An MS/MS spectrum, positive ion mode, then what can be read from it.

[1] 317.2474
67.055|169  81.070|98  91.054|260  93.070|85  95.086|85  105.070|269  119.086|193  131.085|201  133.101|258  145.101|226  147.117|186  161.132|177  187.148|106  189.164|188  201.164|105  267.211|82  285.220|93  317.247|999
The ion is C21H33O2+. Confidence 1.00. Retention 7.0 min.
Assigned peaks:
- m/z 67.055 C5H7+
- m/z 81.070 C6H9+
- m/z 91.054 C7H7+
- m/z 93.070 C7H9+
- m/z 95.086 C7H11+
- m/z 105.070 C8H9+
- m/z 119.086 C9H11+
- m/z 131.085 C10H11+
- m/z 133.101 C10H13+
- m/z 145.101 C11H13+
- m/z 147.117 C11H15+
- m/z 161.132 C12H17+
- m/z 187.148 C14H19+
- m/z 189.164 C14H21+
- m/z 201.164 C15H21+
- m/z 267.211 C20H27+ (loss of CH6O2)
- m/z 285.220 C20H29O+ (loss of CH4O)
- m/z 317.247 C21H33O2+ precursor

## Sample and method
Source: Mus musculus
Instrument: Q Exactive
Preparation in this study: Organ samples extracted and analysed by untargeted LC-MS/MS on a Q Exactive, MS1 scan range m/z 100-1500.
Sex: female
Study: ABX 3D Mouse Plates 22-28
